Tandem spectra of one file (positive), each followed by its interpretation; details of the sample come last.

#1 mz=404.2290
- very strong (above 60% of base peak): 207.1383 [C13H19O2+]
- strong (25-60%): 133.1013 [C10H13+] 189.1276 [C13H17O+] 225.1490 [C13H21O3+]
- medium (5-25%): 123.0441 [C7H7O2+] 137.0962 [C9H13O+] 147.1172 [C11H15+] 161.1324 [C12H17+] 171.1169 [C13H15+]
- weak (below 5%): 105.0700 [C8H9+] 109.0649 121.1012 [C9H13+] 159.1171 [C12H15+] 163.1116 [C11H15O+]
Ion C19H34NO8+, likely [M+NH4]+ of C19H30O8; structure open. (p = 0.91). RT 2.3 min.

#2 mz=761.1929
- very strong (above 60% of base peak): 151.0392 [C8H7O3+] 329.0658 [C17H13O7+]
- strong (25-60%): 299.0550 [C16H11O6+] 353.0662 [C19H13O7+]
- medium (5-25%): 169.0500 [C8H9O4+] 287.0555 [C15H11O6+] 295.0809 [C14H15O7+] 311.0547 [C17H11O6+] 325.0704 [C18H13O6+] 383.0768 [C20H15O8+] 395.0775 [C21H15O8+] 413.0866 [C21H17O9+] 431.0978 [C21H19O10+] 449.1086 [C21H21O11+]
Ion C35H37O19+, likely [M+H]+ of C35H36O19; structure open. Class: Flavonoids. (p = 1.00). RT 2.3 min.
Ranked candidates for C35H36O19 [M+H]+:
COc1cc(C(=O)OCC2OC(OC3C(c4c(O)cc5oc(-c6ccc(O)c(O)c6)cc(=O)c5c4O)OC(CO)C(O)C3O)C(O)C(O)C2O)ccc1O (in silico): 16%
COc1cc(C(=O)OCC2OC(Oc3cc4oc(-c5ccc(O)c(O)c5)cc(=O)c4c(O)c3C3OC(CO)C(O)C(O)C3O)C(O)C(O)C2O)ccc1O (in silico): 6%
none of these: 78%

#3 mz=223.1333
- very strong (above 60% of base peak): 137.0962 [C9H13O+ (loss of C4H6O2)]
- strong (25-60%): 109.0649 [C7H9O+] 121.0649 [C8H9O+]
- medium (5-25%): 87.0442 [C4H7O2+] 93.0700 [C7H9+] 121.1012 [C9H13+] 149.0599 [C9H9O2+ (loss of C4H10O)] 149.0963 [C10H13O+ (loss of C3H6O2)] 159.1171 [C12H15+ (loss of CH2O2 + H2O)] 163.1120 [C11H15O+ (loss of C2H4O2)] 177.1275 [C12H17O+ (loss of CH2O2)] 223.1332 [precursor]
- weak (below 5%): 91.0543 [C7H7+] 119.0857 [C9H11+]
Composition C13H19O3+; not identified further. (p = 1.00). RT 2.3 min.

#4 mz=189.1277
- very strong (above 60% of base peak): 189.1277 [precursor]
- strong (25-60%): 171.1171 [C13H15+ (loss of H2O)] 174.1041 [C12H14O+•]
- medium (5-25%): 105.0703 [C8H9+ (loss of C5H8O)] 119.0856 [C9H11+ (loss of C4H6O)] 133.1015 [C10H13+ (loss of C3H4O)] 147.0809 [C10H11O+ (loss of C3H6)] 147.1171 [C11H15+ (loss of C2H2O)] 156.0936 [C12H12+•] 159.1169 [C12H15+ (loss of CH2O)] 161.0960 [C11H13O+ (loss of C2H4)] 161.1329 [C12H17+ (loss of CO)]
- weak (below 5%): 145.1016 [C11H13+ (loss of C2H4O)] 159.0807 [C11H11O+ (loss of C2H6)]
Composition C13H17O+; not identified further. (p = 1.00). RT 2.3 min.

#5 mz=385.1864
- very strong (above 60% of base peak): 137.0962 [C9H13O+] 223.1331 [C13H19O3+]
- medium (5-25%): 87.0442 [C4H7O2+] 109.0649 [C7H9O+] 121.0649 [C8H9O+] 149.0599 [C9H9O2+] 149.0963 [C10H13O+] 163.1119 [C11H15O+] 177.1275 [C12H17O+] 205.1225 [C13H17O2+]
- weak (below 5%): 85.0286 [C4H5O2+] 121.1012 [C9H13+] 159.1171 [C12H15+] 163.0756
Ion C19H29O8+, likely [M+H]+ of C19H28O8; structure open. (p = 0.98). RT 2.3 min.
Ranked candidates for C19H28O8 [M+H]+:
CC1=CC(=O)CC(C)(C)C1C=CC(=O)COC1OC(CO)C(O)C(O)C1O (in silico): 10%
Excoecarioside B, CC1C=CC2(O1)C(COC1OC(CO)C(O)C(O)C1O)=CC(=O)CC2(C)C: 7%
none of these: 83%

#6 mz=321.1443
- very strong (above 60% of base peak): 164.0708 [C9H10NO2+] 182.0814 [C9H12NO3+]
- medium (5-25%): 122.0600 [C7H8NO+] 136.0758 [C8H10NO+]
Composition C16H21N2O5+; not identified further. (p = 0.98). RT 2.3 min.

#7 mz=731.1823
- very strong (above 60% of base peak): 121.0286 [C7H5O2+] 329.0659 [C17H13O7+]
- strong (25-60%): 299.0550 [C16H11O6+] 353.0660 [C19H13O7+]
- medium (5-25%): 139.0394 [C7H7O3+] 265.0703 [C13H13O6+] 287.0546 [C15H11O6+] 325.0720 [C18H13O6+] 365.0662 [C20H13O7+] 383.0754 [C20H15O8+] 395.0774 [C21H15O8+] 413.0879 [C21H17O9+] 431.0986 [C21H19O10+] 449.1078 [C21H21O11+]
Ion C34H35O18+, likely [M+H]+ of C34H34O18; structure open. Class: Flavonoids. (p = 1.00). RT 2.3 min.

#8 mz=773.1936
- very strong (above 60% of base peak): 163.0392 [C9H7O3+]
- strong (25-60%): 299.0550 [C16H11O6+] 329.0659 [C17H13O7+]
- medium (5-25%): 145.0286 [C9H5O2+] 307.0813 [C15H15O7+] 353.0663 [C19H13O7+] 383.0766 [C20H15O8+] 395.0766 [C21H15O8+] 413.0873 [C21H17O9+] 431.0979 [C21H19O10+] 449.1082 [C21H21O11+]
- weak (below 5%): 135.0441 [C8H7O2+] 287.0552 [C15H11O6+] 377.0662 [C21H13O7+]
Ion C36H37O19+, likely [M+H]+ of C36H36O19; structure open. (p = 1.00). RT 2.3 min.
Ranked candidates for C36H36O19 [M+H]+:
O=C(C=Cc1ccc(O)c(O)c1)OCC1OC(OC2C(c3c(O)cc4oc(-c5ccc(O)c(O)c5)cc(=O)c4c3O)OC(CO)C(O)C2O)C(O)C(O)C1O (in silico): 14%
O=C(C=Cc1ccc(O)c(O)c1)OCC1OC(Oc2cc3oc(-c4ccc(O)c(O)c4)cc(=O)c3c(O)c2C2OC(CO)C(O)C(O)C2O)C(O)C(O)C1O (in silico): 6%
none of these: 80%

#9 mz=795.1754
- very strong (above 60% of base peak): 795.1754 [precursor]
- strong (25-60%): 453.0800 [C21H18NaO10+]
- medium (5-25%): 163.0392 [C9H7O3+] 321.0374 [C16H10NaO6+] 435.0680 [C21H16NaO9+] 471.0909 675.1314 [C32H28NaO15+]
- weak (below 5%): 351.0487 [C17H12NaO7+] 365.0865 381.0588 [C18H14NaO8+] 387.0536 [C13H16NaO12+] 429.0641 [C15H18NaO13+] 453.1429 777.1616 [C36H34NaO18+ (loss of H2O)]
Ion C36H36NaO19+, likely [M+Na]+ of C36H36O19; structure open. (p = 0.99). RT 2.3 min.
Ranked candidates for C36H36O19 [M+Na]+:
O=C(C=Cc1ccc(O)c(O)c1)OCC1OC(OC2C(c3c(O)cc4oc(-c5ccc(O)c(O)c5)cc(=O)c4c3O)OC(CO)C(O)C2O)C(O)C(O)C1O (in silico): 18%
O=C(C=Cc1ccc(O)c(O)c1)OCC1OC(Oc2cc3oc(-c4ccc(O)c(O)c4)cc(=O)c3c(O)c2C2OC(CO)C(O)C(O)C2O)C(O)C(O)C1O (in silico): 3%
none of these: 79%

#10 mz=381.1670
- very strong (above 60% of base peak): 271.1078 [C15H15N2O3+] 299.1024 [C16H15N2O4+ (loss of C2H10O3)]
- strong (25-60%): 331.1288 [C17H19N2O5+ (loss of CH6O2)] 349.1393 [C17H21N2O6+ (loss of CH4O)]
- medium (5-25%): 166.0863 [C9H12NO2+] 220.0981 [C12H14NO3+] 243.1135 [C14H15N2O2+] 245.0933 [C13H13N2O3+] 257.0924 281.0932 [C16H13N2O3+] 287.1022 [C15H15N2O4+ (loss of C3H10O3)]
- weak (below 5%): 152.0719 285.1230 317.1127 [C16H17N2O5+ (loss of C2H8O2)]
Ion C18H25N2O7+, likely [M+H]+ of C18H24N2O7; structure open. (p = 0.92). RT 2.3 min.

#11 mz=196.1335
- very strong (above 60% of base peak): 154.1228 [C9H16NO+ (loss of C2H2O)]
- strong (25-60%): 109.0649 [C7H9O+ (loss of C4H9NO)] 137.0962 [C9H13O+ (loss of C2H5NO)]
- medium (5-25%): 109.1013 [C8H13+ (loss of C3H5NO2)] 136.1122 [C9H14N+ (loss of C2H4O2)] 196.1335 [precursor]
Composition C11H18NO2+; not identified further. (p = 1.00). RT 2.4 min.

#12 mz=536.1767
- very strong (above 60% of base peak): 151.0392 [C8H7O3+]
- strong (25-60%): 163.0393 [C9H7O3+] 212.0921 [C10H14NO4+]
- weak (below 5%): 195.0654 [C10H11O4+]
Composition C25H30NO12+; not identified further. (p = 1.00). RT 2.4 min.

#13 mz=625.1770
- very strong (above 60% of base peak): 313.0711 [C17H13O6+] 343.0815 [C18H15O7+] 367.0819 [C20H15O7+]
- strong (25-60%): 397.0922 [C21H17O8+] 409.0913 445.1125 [C22H21O10+]
- medium (5-25%): 339.0862 [C19H15O6+] 353.1027 [C20H17O6+] 379.0800 391.0833 427.1025 [C22H19O9+] 463.1225 [C22H23O11+]
- weak (below 5%): 85.0290 [C4H5O2+] 513.7298
Composition C28H33O16+; not identified further. Class: Flavonoids. (p = 1.00). RT 2.4 min.

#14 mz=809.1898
- very strong (above 60% of base peak): 809.1917 [precursor]
- strong (25-60%): 453.0805
- medium (5-25%): 177.0549 [C10H9O3+] 321.0353 471.0923 689.1507
- weak (below 5%): 145.0289 [C9H5O2+] 351.0524 [C10H16NaO12+] 379.1022 381.0602 413.9999 435.0690 [C21H16NaO9+] 517.5129 714.4169
[M+Na]+ of C37H38O19: COc1cc(C=CC(=O)OCC2OC(OC3C(c4c(O)cc5oc(-c6ccc(O)c(O)c6)cc(=O)c5c4O)OC(CO)C(O)C3O)C(O)C(O)C2O)ccc1O, or an isomer much like it. Class: Flavonoids. (p = 0.97). RT 2.4 min.
Ranked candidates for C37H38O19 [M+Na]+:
COc1cc(C=CC(=O)OCC2OC(OC3C(c4c(O)cc5oc(-c6ccc(O)c(O)c6)cc(=O)c5c4O)OC(CO)C(O)C3O)C(O)C(O)C2O)ccc1O: 24%
none of these: 76%

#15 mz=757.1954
- very strong (above 60% of base peak): 147.0442 [C9H7O2+]
- strong (25-60%): 329.0659 [C17H13O7+]
- medium (5-25%): 119.0494 [C8H7O+] 291.0863 [C15H15O6+] 299.0550 [C16H11O6+] 353.0662 [C19H13O7+] 383.0766 [C20H15O8+] 395.0769 [C21H15O8+] 413.0876 [C21H17O9+] 431.0977 [C21H19O10+] 449.1083 [C21H21O11+]
- weak (below 5%): 194.0814 325.0703 [C18H13O6+] 359.1244
[M+H]+ of C36H36O18: Isoorientin 2''-[p-coumaroyl-(->6)-glucoside], O=C(C=Cc1ccc(O)cc1)OCC1OC(OC2C(c3c(O)cc4oc(-c5ccc(O)c(O)c5)cc(=O)c4c3O)OC(CO)C(O)C2O)C(O)C(O)C1O, or an isomer much like it. Class: Flavonoids. (p = 0.99). RT 2.5 min.
Ranked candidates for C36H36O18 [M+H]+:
Isoorientin 2''-[p-coumaroyl-(->6)-glucoside], O=C(C=Cc1ccc(O)cc1)OCC1OC(OC2C(c3c(O)cc4oc(-c5ccc(O)c(O)c5)cc(=O)c4c3O)OC(CO)C(O)C2O)C(O)C(O)C1O: 10%
O=C(C=Cc1ccc(O)cc1)OCC1OC(Oc2cc3oc(-c4ccc(O)c(O)c4)cc(=O)c3c(O)c2C2OC(CO)C(O)C(O)C2O)C(O)C(O)C1O (in silico): 7%
none of these: 83%

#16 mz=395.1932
- very strong (above 60% of base peak): 111.1171 [C8H15+] 127.0392 [C6H7O3+] 129.1275 [C8H17O+]
- strong (25-60%): 85.0286 [C4H5O2+] 87.0079 [C3H3O3+] 105.0183 [C3H5O4+] 109.0287 [C6H5O2+]
- medium (5-25%): 81.0339 [C5H5O+] 97.0288 [C5H5O2+] 145.0501 [C6H9O4+] 147.1378 [C8H19O2+] 220.0968 252.1231 363.1193
Ion C17H31O10+, likely [M+H]+ of C17H30O10; structure open. (p = 0.96). RT 2.5 min.

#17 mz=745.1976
- very strong (above 60% of base peak): 151.0392 [C8H7O3+] 313.0702 [C17H13O6+]
- strong (25-60%): 283.0601 [C16H11O5+] 337.0709 [C19H13O6+]
- medium (5-25%): 169.0499 [C8H9O4+] 182.0815 295.0853 309.0748 [C18H13O5+] 349.0697 [C20H13O6+] 367.0824 [C20H15O7+] 379.0812 [C21H15O7+] 397.0919 [C21H17O8+] 415.1026 [C21H19O9+] 433.1135 [C21H21O10+]
Ion C35H37O18+, likely [M+H]+ of C35H36O18; structure open. Class: Flavonoids. (p = 0.99). RT 2.5 min.
Ranked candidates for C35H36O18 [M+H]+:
COc1cc(C(=O)OCC2OC(OC3C(c4c(O)cc5oc(-c6ccc(O)cc6)cc(=O)c5c4O)OC(CO)C(O)C3O)C(O)C(O)C2O)ccc1O (in silico): 10%
none of these: 90%

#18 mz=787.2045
- very strong (above 60% of base peak): 163.0393 [C9H7O3+]
- strong (25-60%): 313.0705 [C17H13O6+] 343.0819 [C18H15O7+]
- medium (5-25%): 145.0287 [C9H5O2+] 177.0549 [C10H9O3+] 193.0499 [C10H9O4+] 307.0812 [C15H15O7+] 329.0655 [C17H13O7+] 367.0819 [C20H15O7+] 397.0923 [C21H17O8+] 409.0921 [C22H17O8+] 427.1025 [C22H19O9+] 445.1134 [C22H21O10+] 463.1244 [C22H23O11+]
Ion C37H39O19+, likely [M+H]+ of C37H38O19; structure open. Class: Flavonoids. (p = 0.99). RT 2.5 min.
Ranked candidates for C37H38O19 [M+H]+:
COc1cc(-c2cc(=O)c3c(O)c(C4OC(CO)C(O)C(O)C4OC4OC(COC(=O)C=Cc5ccc(O)c(O)c5)C(O)C(O)C4O)c(O)cc3o2)ccc1O (in silico): 9%
COc1cc2oc(-c3ccc(O)c(O)c3)cc(=O)c2c(O)c1C1OC(CO)C(O)C(O)C1OC1OC(COC(=O)C=Cc2ccc(O)c(O)c2)C(O)C(O)C1O (in silico): 6%
none of these: 85%

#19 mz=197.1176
- very strong (above 60% of base peak): 179.1069 [C11H15O2+ (loss of H2O)] 197.1175 [precursor]
- strong (25-60%): 107.0857 [C8H11+ (loss of C3H6O3)] 133.1013 [C10H13+ (loss of CH2O2 + H2O)] 135.1170 [C10H15+ (loss of CH2O3)] 161.0964 [C11H13O+ (loss of 2 H2O)]
- medium (5-25%): 93.0701 [C7H9+] 105.0700 [C8H9+ (loss of C3H8O3)] 151.1120 [C10H15O+ (loss of CH2O2)]
- weak (below 5%): 91.0544 [C7H7+] 109.1013 [C8H13+ (loss of C3H4O3)] 119.0857 [C9H11+ (loss of C2H6O3)] 121.0649 [C8H9O+ (loss of C3H8O2)] 137.0963 [C9H13O+ (loss of C2H4O2)]
[M+H]+ of Loliolide (C11H16O3); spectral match. CC1(C)CC(O)CC2(C)OC(=O)C=C12. RT 2.5 min.

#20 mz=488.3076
- very strong (above 60% of base peak): 117.0911 [C6H13O2+] 309.2264 [C15H33O6+]
- strong (25-60%): 163.0393 [C9H7O3+] 175.1334 [C9H19O3+] 223.1340 [C13H19O3+]
- medium (5-25%): 92.0337 137.0964 [C9H13O+] 197.8156 234.7785 250.1493 331.1313
Ion C21H46NO11+, likely [M+NH4]+ of C21H42O11; structure open. (p = 0.95). RT 2.5 min.
Ranked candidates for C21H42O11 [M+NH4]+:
CC(O)COC(C)COC(C)COC(C)COC(C)COC1OC(CO)C(O)C(O)C1O (in silico): 9%
CC(CO)OCC(C)OCC(C)OCC(C)OCC(C)OC1OC(CO)C(O)C(O)C1O (in silico): 9%
none of these: 82%

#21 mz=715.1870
- very strong (above 60% of base peak): 121.0286 [C7H5O2+] 313.0707 [C17H13O6+]
- strong (25-60%): 283.0598 [C16H11O5+] 337.0710 [C19H13O6+]
- medium (5-25%): 81.0338 [C5H5O+] 139.0392 [C7H7O3+] 265.0707 [C13H13O6+] 309.0763 [C18H13O5+] 361.0737 367.0815 [C20H15O7+] 379.0821 [C21H15O7+] 397.0924 [C21H17O8+] 415.1027 [C21H19O9+] 433.1133 [C21H21O10+]
Ion C34H35O17+, likely [M+H]+ of C34H34O17; structure open. Class: Flavonoids. (p = 0.99). RT 2.5 min.
Ranked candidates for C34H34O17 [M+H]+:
O=C(OCC1OC(OC2C(c3c(O)cc4oc(-c5ccc(O)cc5)cc(=O)c4c3O)OC(CO)C(O)C2O)C(O)C(O)C1O)c1ccc(O)cc1 (in silico): 15%
O=C(OCC1OC(Oc2cc3oc(-c4ccc(O)cc4)cc(=O)c3c(O)c2C2OC(CO)C(O)C(O)C2O)C(O)C(O)C1O)c1ccc(O)cc1 (in silico): 6%
none of these: 79%

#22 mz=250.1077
- very strong (above 60% of base peak): 121.0285 [C7H5O2+] 130.0864 [C6H12NO2+]
- medium (5-25%): 84.0810 [C5H10N+]
- weak (below 5%): 250.1076 [precursor]
Ion C13H16NO4+, likely [M+H]+ of C13H15NO4; structure open. (p = 0.98). RT 2.6 min.
Ranked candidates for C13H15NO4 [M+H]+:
1-(4-hydroxybenzoyl)piperidine-2-carboxylic acid, O=C(O)C1CCCCN1C(=O)c1ccc(O)cc1: 12%
1-(4-hydroxybenzoyl)-2-methylpyrrolidine-2-carboxylic acid, CC1(C(=O)O)CCCN1C(=O)c1ccc(O)cc1: 5%
none of these: 83%

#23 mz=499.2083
- very strong (above 60% of base peak): 121.0286 [C7H5O2+] 130.0865 [C6H12NO2+]
- strong (25-60%): 250.1077 [C13H16NO4+]
- medium (5-25%): 84.0810 [C5H10N+]
- weak (below 5%): 204.1020
Composition C26H31N2O8+; not identified further. (p = 0.96). RT 2.6 min.

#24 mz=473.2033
- very strong (above 60% of base peak): 207.1384 [C13H19O2+]
- medium (5-25%): 123.0442 [C7H7O2+] 133.1014 [C10H13+] 137.0964 [C9H13O+] 147.1171 [C11H15+] 161.1329 [C12H17+] 189.1276 [C13H17O+] 225.1490 [C13H21O3+]
- weak (below 5%): 85.0286 [C4H5O2+] 121.1013 [C9H13+] 127.0391 [C6H7O3+] 137.0598 163.1120 171.1170 [C13H15+]
Composition C22H33O11+; not identified further. (p = 0.99). RT 2.6 min.

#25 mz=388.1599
- very strong (above 60% of base peak): 105.0701 [C8H9+]
- medium (5-25%): 85.0287 [C4H5O2+] 97.0286 [C5H5O2+] 105.0182 [C3H5O4+] 127.0391 [C6H7O3+] 136.0760 145.0500 [C6H9O4+]
- weak (below 5%): 87.0080 137.0795 204.0662 205.0686 231.0504 356.0955
Ion C17H26NO9+, likely [M+NH4]+ of C17H22O9; structure open. (p = 0.97). RT 2.6 min.
Ranked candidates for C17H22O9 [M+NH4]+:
CC(OC1OC(COC(=O)CC(=O)O)C(O)C(O)C1O)c1ccccc1 (in silico): 19%
O=C(O)CC(=O)OCC1OC(OCCc2ccccc2)C(O)C(O)C1O (in silico): 3%
none of these: 78%

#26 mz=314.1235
- very strong (above 60% of base peak): 107.0493 [C7H7O+] 133.0649 [C9H9O+]
- strong (25-60%): 175.0756 [C11H11O2+]
- medium (5-25%): 147.0806 [C10H11O+] 193.0862 [C11H13O3+]
Composition C14H20NO7+; not identified further. (p = 0.94). RT 2.6 min.

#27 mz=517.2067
- very strong (above 60% of base peak): 163.0393 [C9H7O3+]
- strong (25-60%): 193.1225 [C12H17O2+] 207.0656 [C11H11O4+]
- medium (5-25%): 109.0651 [C7H9O+] 175.0394 [C10H7O3+] 307.0811 [C15H15O7+]
- weak (below 5%): 91.0545 109.0294 135.0447 145.0282 181.0508 195.9505 387.0355 450.0382
Composition C27H33O10+; not identified further. (p = 0.99). RT 2.6 min.

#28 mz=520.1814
- very strong (above 60% of base peak): 177.0549 [C10H9O3+]
- strong (25-60%): 121.0286 [C7H5O2+] 182.0814 [C9H12NO3+]
- medium (5-25%): 145.0286 [C9H5O2+] 165.0550 [C9H9O3+] 321.0964 [C16H17O7+]
- weak (below 5%): 117.0336 163.0394 339.1076 [C16H19O8+]
Ion C25H30NO11+, likely [M+H]+ of C25H29NO11; structure open. Class: Cinnamic acids and derivatives. (p = 0.98). RT 2.6 min.

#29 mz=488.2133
- very strong (above 60% of base peak): 223.1332 [C13H19O3+]
- strong (25-60%): 137.0962 [C9H13O+]
- medium (5-25%): 85.0286 [C4H5O2+] 87.0443 [C4H7O2+] 97.0285 [C5H5O2+] 109.0286 [C6H5O2+] 121.0650 [C8H9O+] 127.0392 [C6H7O3+] 145.0496 [C6H9O4+]
- weak (below 5%): 105.0183 109.0651 159.0292 177.1276 189.0334
Ion C22H34NO11+, likely [M+NH4]+ of C22H30O11; structure open. (p = 0.97). RT 2.6 min.

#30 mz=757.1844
- very strong (above 60% of base peak): 163.0392 [C9H7O3+] 313.0704
- strong (25-60%): 283.0600 337.0710
- medium (5-25%): 147.0443 [C9H7O2+] 182.0815 [C9H12NO3+] 220.0979 [C12H14NO3+] 252.1230 [C13H18NO4+] 319.1301 [C16H19N2O5+] 367.0811 379.0822 397.0928 415.1047 433.1136
Formula only (level 4): C24H40N2O23S, [M+H]+. RT 2.6 min.

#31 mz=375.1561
- very strong (above 60% of base peak): 301.1183 [C16H17N2O4+ (loss of C3H6O2)]
- strong (25-60%): 148.0394 [C8H6NO2+] 204.0658 [C11H10NO3+]
- medium (5-25%): 166.0501 [C8H8NO3+] 166.0864 [C9H12NO2+] 172.0396 [C10H6NO2+] 190.0499 [C10H8NO3+] 255.1134 [C15H15N2O2+] 273.1239 [C15H17N2O3+] 283.1080 [C16H15N2O3+ (loss of C3H8O3)] 319.1294 [C16H19N2O5+ (loss of C3H4O)] 343.1296 [C18H19N2O5+ (loss of CH4O)]
- weak (below 5%): 108.0809 [C7H10N+] 138.0915 [C8H12NO+]
Ion C19H23N2O6+, likely [M+H]+ of C19H22N2O6; structure open. (p = 0.86). RT 2.7 min.

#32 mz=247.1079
- very strong (above 60% of base peak): 247.1079 [precursor]
- strong (25-60%): 229.0975 [C13H13N2O2+ (loss of H2O)]
- medium (5-25%): 109.1013 173.1177 201.1025 [C12H13N2O+ (loss of CH2O2)]
- weak (below 5%): 81.0700 119.0856 137.0959 155.1067 159.0920 [C10H11N2+ (loss of C3H4O3)] 205.0978 [C11H13N2O2+ (loss of C2H2O)] 216.0900 219.1131 229.1434
Ion C13H15N2O3+, likely [M+H]+ of C13H14N2O3; structure open. (p = 0.90). RT 2.7 min.

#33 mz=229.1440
- very strong (above 60% of base peak): 109.1014 [C8H13+]
- strong (25-60%): 173.1174 [C9H17O3+ (loss of C3H4O)] 229.1437 [precursor]
- medium (5-25%): 81.0702 [C6H9+] 83.0858 [C6H11+] 95.0857 [C7H11+] 119.0858 [C9H11+] 155.1069 [C9H15O2+ (loss of C3H6O2)]
- weak (below 5%): 85.0649 91.0545 [C7H7+] 93.0699 103.0392 [C4H7O3+] 111.0806 137.0962 [C9H13O+ (loss of C3H8O3)]
Ion C12H21O4+, likely [M+H]+ of C12H20O4; structure open. (p = 0.92). RT 2.7 min.

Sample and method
Organism: Cucumis melo (melon)
Mass spectrometer: Q Exactive
Treatment: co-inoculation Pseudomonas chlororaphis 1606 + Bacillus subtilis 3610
Material: leaves
Time: 5 days
Study: bacterized leaves
Accession: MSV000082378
